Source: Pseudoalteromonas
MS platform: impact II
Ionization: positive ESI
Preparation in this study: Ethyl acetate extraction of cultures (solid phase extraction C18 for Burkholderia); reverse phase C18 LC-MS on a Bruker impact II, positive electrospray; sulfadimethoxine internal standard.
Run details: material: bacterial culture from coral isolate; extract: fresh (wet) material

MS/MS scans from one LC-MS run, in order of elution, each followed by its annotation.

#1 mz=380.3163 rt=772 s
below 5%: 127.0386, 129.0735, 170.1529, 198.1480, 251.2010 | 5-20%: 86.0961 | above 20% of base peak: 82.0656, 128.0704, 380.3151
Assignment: C23H42NO3+; most likely C23H41NO3 as [M+H]+. No structure assigned. (p = 0.90).
Annotated peaks: 380.3151 C23H42NO3+ (precursor) | 128.0704 C6H10NO2+ | 127.0386 C6H7O3+ | 86.0961 C5H12N+ | 82.0656 C5H8N+

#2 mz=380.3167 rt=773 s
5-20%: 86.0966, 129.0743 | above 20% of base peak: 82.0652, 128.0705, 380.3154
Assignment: C23H42NO3+; most likely C23H41NO3 as [M+H]+. No structure assigned. (p = 0.91).
Annotated peaks: 380.3154 C23H42NO3+ (precursor) | 128.0705 C6H10NO2+ | 86.0966 C5H12N+ | 82.0652 C5H8N+

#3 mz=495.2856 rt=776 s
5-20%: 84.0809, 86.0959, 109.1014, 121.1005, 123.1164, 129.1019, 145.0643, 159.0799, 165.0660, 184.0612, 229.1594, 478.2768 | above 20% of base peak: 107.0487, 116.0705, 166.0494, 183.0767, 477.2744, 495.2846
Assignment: C29H39N2O5+; most likely C29H38N2O5 as [M+H]+. No structure assigned. (p = 0.91).
Annotated peaks: 495.2846 C29H39N2O5+ (precursor) | 477.2744 C29H37N2O4+ (loss of H2O) | 229.1594 C16H21O+ | 184.0612 C8H10NO4+ | 183.0767 C8H11N2O3+ | 166.0494 C8H8NO3+ | 165.0660 C8H9N2O2+ | 159.0799 C11H11O+ | 145.0643 C10H9O+ | 129.1019 C6H13N2O+ | 123.1164 C9H15+ | 121.1005 C9H13+ | 116.0705 C5H10NO2+ | 109.1014 C8H13+ | 107.0487 C7H7O+ | 86.0959 C5H12N+ | 84.0809 C5H10N+
Possible structures for C29H38N2O5 [M+H]+ (probability): Ikarugamycin epoxide, CCC1C(C)CC2C3CC4C=CC(O)=C5C(=O)NC(CCCNC(=O)C=CCC4C3C3OC3C12)C5=O (22%) | Xanthobaccin C, CCC1CC2CC3C4CC=CC(=O)NCCCC5NC(=O)C(=C5O)C(=O)C=CC4CC(=O)C3C2C1C (5%) | none of these (73%)

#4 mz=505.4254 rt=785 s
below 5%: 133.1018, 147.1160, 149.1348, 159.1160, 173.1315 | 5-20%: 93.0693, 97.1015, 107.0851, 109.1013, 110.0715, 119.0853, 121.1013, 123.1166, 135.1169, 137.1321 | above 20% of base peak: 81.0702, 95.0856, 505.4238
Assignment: Composition C32H57O4+; not identified further. (p = 0.99).
Annotated peaks: 505.4238 C32H57O4+ (precursor) | 173.1315 C13H17+ | 159.1160 C12H15+ | 147.1160 C11H15+ | 137.1321 C10H17+ | 135.1169 C10H15+ | 133.1018 C10H13+ | 123.1166 C9H15+ | 121.1013 C9H13+ | 119.0853 C9H11+ | 109.1013 C8H13+ | 107.0851 C8H11+ | 97.1015 C7H13+ | 95.0856 C7H11+ | 93.0693 C7H9+ | 81.0702 C6H9+

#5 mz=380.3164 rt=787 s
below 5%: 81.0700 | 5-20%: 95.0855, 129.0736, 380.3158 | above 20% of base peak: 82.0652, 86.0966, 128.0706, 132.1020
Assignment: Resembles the [M+H]+ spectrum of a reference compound (CCCCCCCCCCCCCCCCC(=O)NC(CC(C)C)C(=O)O, m/z 384.3472); the precursor differs by -H4. Ion C23H42NO3+, neutral C23H41NO3. The formula is firmer than the structure.
Annotated peaks: 380.3158 C23H42NO3+ (precursor) | 132.1020 C6H14NO2+ | 128.0706 C6H10NO2+ | 95.0855 C7H11+ | 86.0966 C5H12N+ | 82.0652 C5H8N+ | 81.0700 C6H9+

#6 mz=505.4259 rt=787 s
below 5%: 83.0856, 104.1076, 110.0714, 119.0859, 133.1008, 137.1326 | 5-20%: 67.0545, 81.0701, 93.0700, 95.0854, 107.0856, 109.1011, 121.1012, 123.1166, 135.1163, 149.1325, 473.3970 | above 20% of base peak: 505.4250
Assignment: Composition C32H57O4+; not identified further. (p = 0.99).
Annotated peaks: 505.4250 C32H57O4+ (precursor) | 149.1325 C11H17+ | 137.1326 C10H17+ | 135.1163 C10H15+ | 133.1008 C10H13+ | 123.1166 C9H15+ | 121.1012 C9H13+ | 119.0859 C9H11+ | 109.1011 C8H13+ | 107.0856 C8H11+ | 95.0854 C7H11+ | 93.0700 C7H9+ | 83.0856 C6H11+ | 81.0701 C6H9+ | 67.0545 C5H7+

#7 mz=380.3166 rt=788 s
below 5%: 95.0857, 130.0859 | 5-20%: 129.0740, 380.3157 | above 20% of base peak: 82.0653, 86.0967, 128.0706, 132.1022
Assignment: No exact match. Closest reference: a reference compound, CCCCCCCCCCCCCCCCC(=O)NC(CC(C)C)C(=O)O ([M+H]+ 384.3472), shifted by -4.0313 (-H4). So [M+H]+ of C23H41NO3. The scaffold is a hypothesis.
Annotated peaks: 380.3157 C23H42NO3+ (precursor) | 132.1022 C6H14NO2+ | 128.0706 C6H10NO2+ | 95.0857 C7H11+ | 86.0967 C5H12N+ | 82.0653 C5H8N+

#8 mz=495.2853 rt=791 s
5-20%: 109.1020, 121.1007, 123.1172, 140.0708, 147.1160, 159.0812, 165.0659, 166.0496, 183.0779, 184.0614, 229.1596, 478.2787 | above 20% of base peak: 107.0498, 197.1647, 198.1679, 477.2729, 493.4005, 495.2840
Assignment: C29H39N2O5+; most likely C29H38N2O5 as [M+H]+. No structure assigned. (p = 0.97).
Annotated peaks: 495.2840 C29H39N2O5+ (precursor) | 229.1596 C16H21O+ | 197.1647 C11H21N2O+ | 184.0614 C8H10NO4+ | 166.0496 C8H8NO3+ | 165.0659 C8H9N2O2+ | 159.0812 C11H11O+ | 147.1160 C11H15+ | 140.0708 C7H10NO2+ | 123.1172 C9H15+ | 121.1007 C9H13+ | 109.1020 C8H13+ | 107.0498 C7H7O+
Possible structures for C29H38N2O5 [M+H]+ (probability): Ikarugamycin epoxide, CCC1C(C)CC2C3CC4C=CC(O)=C5C(=O)NC(CCCNC(=O)C=CCC4C3C3OC3C12)C5=O (8%) | Xanthobaccin C, CCC1CC2CC3C4CC=CC(=O)NCCCC5NC(=O)C(=C5O)C(=O)C=CC4CC(=O)C3C2C1C (4%) | none of these (88%)

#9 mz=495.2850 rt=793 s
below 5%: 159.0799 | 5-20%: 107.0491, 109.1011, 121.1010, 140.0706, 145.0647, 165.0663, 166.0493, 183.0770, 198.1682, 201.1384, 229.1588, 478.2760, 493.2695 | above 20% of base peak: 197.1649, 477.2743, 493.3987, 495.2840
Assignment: C29H39N2O5+; most likely C29H38N2O5 as [M+H]+. No structure assigned. (p = 0.97).
Annotated peaks: 495.2840 C29H39N2O5+ (precursor) | 477.2743 C29H37N2O4+ (loss of H2O) | 229.1588 C16H21O+ | 201.1384 C13H17N2+ | 197.1649 C11H21N2O+ | 183.0770 C8H11N2O3+ | 166.0493 C8H8NO3+ | 165.0663 C8H9N2O2+ | 159.0799 C11H11O+ | 145.0647 C10H9O+ | 140.0706 C7H10NO2+ | 121.1010 C9H13+ | 109.1011 C8H13+ | 107.0491 C7H7O+
Possible structures for C29H38N2O5 [M+H]+ (probability): Ikarugamycin epoxide, CCC1C(C)CC2C3CC4C=CC(O)=C5C(=O)NC(CCCNC(=O)C=CCC4C3C3OC3C12)C5=O (8%) | Xanthobaccin C, CCC1CC2CC3C4CC=CC(=O)NCCCC5NC(=O)C(=C5O)C(=O)C=CC4CC(=O)C3C2C1C (4%) | none of these (88%)

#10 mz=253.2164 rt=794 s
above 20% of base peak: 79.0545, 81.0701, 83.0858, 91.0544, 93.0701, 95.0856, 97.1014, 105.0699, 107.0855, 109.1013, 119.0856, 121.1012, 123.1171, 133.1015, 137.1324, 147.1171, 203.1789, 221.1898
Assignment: Composition C16H29O2+; not identified further. (p = 1.00).
Annotated peaks: 221.1898 C15H25O+ (loss of CH4O) | 203.1789 C15H23+ (loss of CH6O2) | 137.1324 C10H17+ | 133.1015 C10H13+ | 123.1171 C9H15+ | 121.1012 C9H13+ | 119.0856 C9H11+ | 109.1013 C8H13+ | 107.0855 C8H11+ | 105.0699 C8H9+ | 97.1014 C7H13+ | 95.0856 C7H11+ | 93.0701 C7H9+ | 91.0544 C7H7+ | 83.0858 C6H11+ | 81.0701 C6H9+ | 79.0545 C6H7+

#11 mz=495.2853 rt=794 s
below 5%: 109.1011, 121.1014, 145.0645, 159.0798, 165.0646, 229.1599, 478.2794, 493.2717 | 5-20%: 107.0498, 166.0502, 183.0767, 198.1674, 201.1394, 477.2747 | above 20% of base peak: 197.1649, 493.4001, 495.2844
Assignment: C29H39N2O5+; most likely C29H38N2O5 as [M+H]+. No structure assigned. (p = 0.97).
Annotated peaks: 495.2844 C29H39N2O5+ (precursor) | 477.2747 C29H37N2O4+ (loss of H2O) | 201.1394 C13H17N2+ | 197.1649 C11H21N2O+ | 183.0767 C8H11N2O3+ | 166.0502 C8H8NO3+ | 145.0645 C10H9O+ | 109.1011 C8H13+ | 107.0498 C7H7O+
Possible structures for C29H38N2O5 [M+H]+ (probability): Ikarugamycin epoxide, CCC1C(C)CC2C3CC4C=CC(O)=C5C(=O)NC(CCCNC(=O)C=CCC4C3C3OC3C12)C5=O (8%) | Xanthobaccin C, CCC1CC2CC3C4CC=CC(=O)NCCCC5NC(=O)C(=C5O)C(=O)C=CC4CC(=O)C3C2C1C (4%) | none of these (88%)

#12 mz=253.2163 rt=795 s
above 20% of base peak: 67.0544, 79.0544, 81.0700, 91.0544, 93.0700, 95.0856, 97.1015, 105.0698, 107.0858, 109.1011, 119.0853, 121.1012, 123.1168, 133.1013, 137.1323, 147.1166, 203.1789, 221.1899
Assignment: Composition C16H29O2+; not identified further. (p = 1.00).
Annotated peaks: 221.1899 C15H25O+ (loss of CH4O) | 203.1789 C15H23+ (loss of CH6O2) | 137.1323 C10H17+ | 133.1013 C10H13+ | 123.1168 C9H15+ | 121.1012 C9H13+ | 119.0853 C9H11+ | 109.1011 C8H13+ | 107.0858 C8H11+ | 105.0698 C8H9+ | 97.1015 C7H13+ | 95.0856 C7H11+ | 93.0700 C7H9+ | 91.0544 C7H7+ | 81.0700 C6H9+ | 79.0544 C6H7+ | 67.0544 C5H7+

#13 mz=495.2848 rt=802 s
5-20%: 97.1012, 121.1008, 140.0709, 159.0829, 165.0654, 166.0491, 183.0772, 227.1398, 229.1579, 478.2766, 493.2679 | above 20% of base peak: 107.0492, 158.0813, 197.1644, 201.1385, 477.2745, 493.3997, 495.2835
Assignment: Tentative composition C29H39N2O5+. (p = 0.78).
Annotated peaks: 495.2835 C29H39N2O5+ (precursor) | 477.2745 C29H37N2O4+ (loss of H2O) | 229.1579 C16H21O+ | 227.1398 C11H19N2O3+ | 201.1385 C13H17N2+ | 197.1644 C11H21N2O+ | 183.0772 C8H11N2O3+ | 166.0491 C8H8NO3+ | 165.0654 C8H9N2O2+ | 158.0813 C7H12NO3+ | 140.0709 C7H10NO2+ | 121.1008 C9H13+ | 107.0492 C7H7O+ | 97.1012 C7H13+

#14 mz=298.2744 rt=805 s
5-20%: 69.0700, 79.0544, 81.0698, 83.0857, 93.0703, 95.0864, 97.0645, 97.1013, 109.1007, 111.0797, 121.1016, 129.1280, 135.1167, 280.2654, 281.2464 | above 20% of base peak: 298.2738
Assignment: Composition C18H36NO2+; not identified further. (p = 1.00).
Annotated peaks: 298.2738 C18H36NO2+ (precursor) | 281.2464 C18H33O2+ (loss of NH3) | 135.1167 C10H15+ | 129.1280 C8H17O+ | 121.1016 C9H13+ | 111.0797 C7H11O+ | 109.1007 C8H13+ | 97.1013 C7H13+ | 97.0645 C6H9O+ | 95.0864 C7H11+ | 93.0703 C7H9+ | 83.0857 C6H11+ | 81.0698 C6H9+ | 79.0544 C6H7+ | 69.0700 C5H9+

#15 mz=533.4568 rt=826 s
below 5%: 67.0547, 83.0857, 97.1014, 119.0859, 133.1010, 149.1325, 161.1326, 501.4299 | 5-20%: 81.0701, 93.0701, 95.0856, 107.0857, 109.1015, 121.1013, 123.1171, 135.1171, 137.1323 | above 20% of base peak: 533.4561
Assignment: Tentative composition C34H61O4+. (p = 0.58).
Annotated peaks: 533.4561 C34H61O4+ (precursor) | 501.4299 C33H57O3+ (loss of CH4O) | 161.1326 C12H17+ | 149.1325 C11H17+ | 137.1323 C10H17+ | 135.1171 C10H15+ | 133.1010 C10H13+ | 123.1171 C9H15+ | 121.1013 C9H13+ | 119.0859 C9H11+ | 109.1015 C8H13+ | 107.0857 C8H11+ | 97.1014 C7H13+ | 95.0856 C7H11+ | 93.0701 C7H9+ | 83.0857 C6H11+ | 81.0701 C6H9+ | 67.0547 C5H7+

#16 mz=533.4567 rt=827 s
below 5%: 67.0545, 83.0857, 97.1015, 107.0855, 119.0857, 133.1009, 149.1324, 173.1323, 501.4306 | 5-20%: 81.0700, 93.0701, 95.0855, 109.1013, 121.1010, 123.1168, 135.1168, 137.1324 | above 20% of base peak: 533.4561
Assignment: Tentative composition C34H61O4+. (p = 0.58).
Annotated peaks: 533.4561 C34H61O4+ (precursor) | 501.4306 C33H57O3+ (loss of CH4O) | 173.1323 C13H17+ | 149.1324 C11H17+ | 137.1324 C10H17+ | 135.1168 C10H15+ | 133.1009 C10H13+ | 123.1168 C9H15+ | 121.1010 C9H13+ | 119.0857 C9H11+ | 109.1013 C8H13+ | 107.0855 C8H11+ | 97.1015 C7H13+ | 95.0855 C7H11+ | 93.0701 C7H9+ | 83.0857 C6H11+ | 81.0700 C6H9+ | 67.0545 C5H7+

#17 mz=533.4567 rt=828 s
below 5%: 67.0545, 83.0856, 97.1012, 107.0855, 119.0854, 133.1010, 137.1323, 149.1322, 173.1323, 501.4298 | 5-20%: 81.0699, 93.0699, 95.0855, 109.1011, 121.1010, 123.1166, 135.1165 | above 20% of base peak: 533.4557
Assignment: Tentative composition C34H61O4+. (p = 0.58).
Annotated peaks: 533.4557 C34H61O4+ (precursor) | 501.4298 C33H57O3+ (loss of CH4O) | 173.1323 C13H17+ | 149.1322 C11H17+ | 137.1323 C10H17+ | 135.1165 C10H15+ | 133.1010 C10H13+ | 123.1166 C9H15+ | 121.1010 C9H13+ | 119.0854 C9H11+ | 109.1011 C8H13+ | 107.0855 C8H11+ | 97.1012 C7H13+ | 95.0855 C7H11+ | 93.0699 C7H9+ | 83.0856 C6H11+ | 81.0699 C6H9+ | 67.0545 C5H7+

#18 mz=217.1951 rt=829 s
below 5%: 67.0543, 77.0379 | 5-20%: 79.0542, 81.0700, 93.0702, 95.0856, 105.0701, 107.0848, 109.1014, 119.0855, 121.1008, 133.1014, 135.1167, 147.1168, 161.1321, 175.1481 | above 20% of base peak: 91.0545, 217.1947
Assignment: Composition C16H25+; not identified further. Possibly formed in the source. (p = 0.99).
Annotated peaks: 217.1947 C16H25+ (precursor) | 175.1481 C13H19+ (loss of C3H6) | 161.1321 C12H17+ (loss of C4H8) | 147.1168 C11H15+ (loss of C5H10) | 135.1167 C10H15+ (loss of C6H10) | 133.1014 C10H13+ (loss of C6H12) | 121.1008 C9H13+ (loss of C7H12) | 119.0855 C9H11+ (loss of C7H14) | 109.1014 C8H13+ | 107.0848 C8H11+ | 105.0701 C8H9+ | 95.0856 C7H11+ | 93.0702 C7H9+ | 91.0545 C7H7+ | 81.0700 C6H9+ | 79.0542 C6H7+ | 77.0379 C6H5+ | 67.0543 C5H7+

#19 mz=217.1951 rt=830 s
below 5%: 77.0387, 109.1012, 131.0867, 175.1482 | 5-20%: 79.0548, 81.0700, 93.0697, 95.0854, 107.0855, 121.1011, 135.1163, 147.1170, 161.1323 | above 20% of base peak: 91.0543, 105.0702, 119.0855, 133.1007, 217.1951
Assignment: Composition C16H25+; not identified further. Possibly formed in the source. (p = 0.99).
Annotated peaks: 217.1951 C16H25+ (precursor) | 175.1482 C13H19+ (loss of C3H6) | 161.1323 C12H17+ (loss of C4H8) | 147.1170 C11H15+ (loss of C5H10) | 135.1163 C10H15+ (loss of C6H10) | 133.1007 C10H13+ (loss of C6H12) | 121.1011 C9H13+ (loss of C7H12) | 119.0855 C9H11+ (loss of C7H14) | 109.1012 C8H13+ | 107.0855 C8H11+ | 105.0702 C8H9+ | 95.0854 C7H11+ | 93.0697 C7H9+ | 91.0543 C7H7+ | 81.0700 C6H9+ | 79.0548 C6H7+ | 77.0387 C6H5+

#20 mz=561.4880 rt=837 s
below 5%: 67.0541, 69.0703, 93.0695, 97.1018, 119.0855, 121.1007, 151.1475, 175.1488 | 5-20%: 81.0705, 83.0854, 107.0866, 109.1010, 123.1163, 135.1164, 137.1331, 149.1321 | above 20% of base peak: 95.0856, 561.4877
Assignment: Level 3: C18H32O2 | [2M+H]+ | FA 18:2 or isomer. Double-bond position and branching are not determined.
Annotated peaks: 561.4877 C36H65O4+ (precursor) | 175.1488 C13H19+ | 151.1475 C11H19+ | 149.1321 C11H17+ | 137.1331 C10H17+ | 135.1164 C10H15+ | 123.1163 C9H15+ | 121.1007 C9H13+ | 119.0855 C9H11+ | 109.1010 C8H13+ | 97.1018 C7H13+ | 95.0856 C7H11+ | 93.0695 C7H9+ | 83.0854 C6H11+ | 81.0705 C6H9+

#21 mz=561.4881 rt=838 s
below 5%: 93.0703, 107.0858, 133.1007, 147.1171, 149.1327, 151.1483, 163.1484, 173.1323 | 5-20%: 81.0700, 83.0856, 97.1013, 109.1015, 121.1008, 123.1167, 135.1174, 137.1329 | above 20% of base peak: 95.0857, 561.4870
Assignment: Composition C36H65O4+; not identified further. Likely class: Fatty Acyls. (p = 1.00).
Annotated peaks: 561.4870 C36H65O4+ (precursor) | 173.1323 C13H17+ | 163.1484 C12H19+ | 151.1483 C11H19+ | 149.1327 C11H17+ | 147.1171 C11H15+ | 137.1329 C10H17+ | 135.1174 C10H15+ | 133.1007 C10H13+ | 123.1167 C9H15+ | 121.1008 C9H13+ | 109.1015 C8H13+ | 107.0858 C8H11+ | 97.1013 C7H13+ | 95.0857 C7H11+ | 93.0703 C7H9+ | 83.0856 C6H11+ | 81.0700 C6H9+

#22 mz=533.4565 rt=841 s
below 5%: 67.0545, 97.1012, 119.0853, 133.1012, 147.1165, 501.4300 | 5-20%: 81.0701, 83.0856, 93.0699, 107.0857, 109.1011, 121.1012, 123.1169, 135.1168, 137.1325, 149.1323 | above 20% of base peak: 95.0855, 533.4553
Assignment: Tentative composition C34H61O4+. (p = 0.58).
Annotated peaks: 533.4553 C34H61O4+ (precursor) | 501.4300 C33H57O3+ (loss of CH4O) | 149.1323 C11H17+ | 147.1165 C11H15+ | 137.1325 C10H17+ | 135.1168 C10H15+ | 133.1012 C10H13+ | 123.1169 C9H15+ | 121.1012 C9H13+ | 119.0853 C9H11+ | 109.1011 C8H13+ | 107.0857 C8H11+ | 97.1012 C7H13+ | 95.0855 C7H11+ | 93.0699 C7H9+ | 83.0856 C6H11+ | 81.0701 C6H9+ | 67.0545 C5H7+

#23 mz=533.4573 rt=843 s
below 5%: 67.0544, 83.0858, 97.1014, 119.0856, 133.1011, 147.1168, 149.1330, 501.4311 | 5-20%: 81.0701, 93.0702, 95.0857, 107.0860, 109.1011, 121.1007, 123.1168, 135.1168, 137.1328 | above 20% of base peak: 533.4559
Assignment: Tentative composition C34H61O4+. (p = 0.58).
Annotated peaks: 533.4559 C34H61O4+ (precursor) | 501.4311 C33H57O3+ (loss of CH4O) | 149.1330 C11H17+ | 147.1168 C11H15+ | 137.1328 C10H17+ | 135.1168 C10H15+ | 133.1011 C10H13+ | 123.1168 C9H15+ | 121.1007 C9H13+ | 119.0856 C9H11+ | 109.1011 C8H13+ | 107.0860 C8H11+ | 97.1014 C7H13+ | 95.0857 C7H11+ | 93.0702 C7H9+ | 83.0858 C6H11+ | 81.0701 C6H9+ | 67.0544 C5H7+

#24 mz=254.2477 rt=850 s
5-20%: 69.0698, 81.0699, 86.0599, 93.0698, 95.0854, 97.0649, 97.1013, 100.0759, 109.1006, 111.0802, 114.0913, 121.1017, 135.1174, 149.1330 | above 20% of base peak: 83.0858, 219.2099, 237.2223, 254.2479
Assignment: C16H32NO+; most likely C16H31NO as [M+H]+. No structure assigned. (p = 0.94).
Annotated peaks: 254.2479 C16H32NO+ (precursor) | 237.2223 C16H29O+ (loss of NH3) | 219.2099 C16H27+ (loss of H2O + NH3) | 135.1174 C10H15+ | 121.1017 C9H13+ | 114.0913 C6H12NO+ | 111.0802 C7H11O+ | 109.1006 C8H13+ | 100.0759 C5H10NO+ | 97.1013 C7H13+ | 97.0649 C6H9O+ | 95.0854 C7H11+ | 93.0698 C7H9+ | 86.0599 C4H8NO+ | 83.0858 C6H11+ | 81.0699 C6H9+ | 69.0698 C5H9+

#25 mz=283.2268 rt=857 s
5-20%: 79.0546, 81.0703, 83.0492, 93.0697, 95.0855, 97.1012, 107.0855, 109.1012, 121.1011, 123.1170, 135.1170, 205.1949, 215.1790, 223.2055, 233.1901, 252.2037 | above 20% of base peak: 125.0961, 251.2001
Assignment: Composition C17H31O3+; not identified further. Likely class: Fatty Acyls. (p = 1.00).
Annotated peaks: 251.2001 C16H27O2+ (loss of CH4O) | 233.1901 C16H25O+ (loss of CH6O2) | 223.2055 C15H27O+ (loss of C2H4O2) | 215.1790 C16H23+ (loss of CH8O3) | 205.1949 C15H25+ (loss of C2H6O3) | 135.1170 C10H15+ | 125.0961 C8H13O+ | 123.1170 C9H15+ | 121.1011 C9H13+ | 109.1012 C8H13+ | 107.0855 C8H11+ | 97.1012 C7H13+ | 95.0855 C7H11+ | 93.0697 C7H9+ | 83.0492 C5H7O+ | 81.0703 C6H9+ | 79.0546 C6H7+

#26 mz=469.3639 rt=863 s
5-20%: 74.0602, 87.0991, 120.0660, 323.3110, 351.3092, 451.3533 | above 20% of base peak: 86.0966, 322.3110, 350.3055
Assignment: C26H49N2O5+; most likely C26H48N2O5 as [M+H]+. No structure assigned. (p = 0.99).
Annotated peaks: 451.3533 C26H47N2O4+ (loss of H2O) | 350.3055 C22H40NO2+ | 322.3110 C21H40NO+ | 120.0660 C4H10NO3+ | 86.0966 C5H12N+ | 74.0602 C3H8NO+
Possible structures for C26H48N2O5 [M+H]+ (probability): CCCCCCC=CCCCCCCCC(=O)NC(C(=O)NC(C(=O)O)C(C)O)C(C)CC (in silico) (10%) | CCCCCCC=CCCCCCCCC(=O)NC(CC(C)C)C(=O)NC(C(=O)O)C(C)O (in silico) (3%) | none of these (87%)

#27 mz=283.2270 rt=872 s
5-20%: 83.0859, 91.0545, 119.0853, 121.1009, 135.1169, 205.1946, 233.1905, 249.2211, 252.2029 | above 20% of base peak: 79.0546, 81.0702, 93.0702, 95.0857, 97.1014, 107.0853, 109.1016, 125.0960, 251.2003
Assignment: Composition C17H31O3+; not identified further. (p = 1.00).
Annotated peaks: 251.2003 C16H27O2+ (loss of CH4O) | 233.1905 C16H25O+ (loss of CH6O2) | 205.1946 C15H25+ (loss of C2H6O3) | 135.1169 C10H15+ | 125.0960 C8H13O+ | 121.1009 C9H13+ | 119.0853 C9H11+ | 109.1016 C8H13+ | 107.0853 C8H11+ | 97.1014 C7H13+ | 95.0857 C7H11+ | 93.0702 C7H9+ | 91.0545 C7H7+ | 83.0859 C6H11+ | 81.0702 C6H9+ | 79.0546 C6H7+

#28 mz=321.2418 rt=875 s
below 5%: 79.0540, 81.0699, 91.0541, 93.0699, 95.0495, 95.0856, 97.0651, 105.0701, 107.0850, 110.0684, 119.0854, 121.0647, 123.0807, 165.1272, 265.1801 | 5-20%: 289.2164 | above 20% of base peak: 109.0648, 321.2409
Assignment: Composition C20H33O3+; not identified further. (p = 1.00).
Annotated peaks: 321.2409 C20H33O3+ (precursor) | 289.2164 C19H29O2+ (loss of CH4O) | 265.1801 C16H25O3+ (loss of C4H8) | 165.1272 C11H17O+ | 123.0807 C8H11O+ | 121.0647 C8H9O+ | 119.0854 C9H11+ | 109.0648 C7H9O+ | 107.0850 C8H11+ | 105.0701 C8H9+ | 97.0651 C6H9O+ | 95.0856 C7H11+ | 95.0495 C6H7O+ | 93.0699 C7H9+ | 91.0541 C7H7+ | 81.0699 C6H9+ | 79.0540 C6H7+

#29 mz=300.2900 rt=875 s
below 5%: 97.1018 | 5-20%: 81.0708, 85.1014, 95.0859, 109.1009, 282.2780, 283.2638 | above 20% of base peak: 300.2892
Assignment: Composition C18H38NO2+; not identified further. (p = 1.00).
Annotated peaks: 300.2892 C18H38NO2+ (precursor) | 283.2638 C18H35O2+ (loss of NH3) | 109.1009 C8H13+ | 97.1018 C7H13+ | 95.0859 C7H11+ | 85.1014 C6H13+ | 81.0708 C6H9+
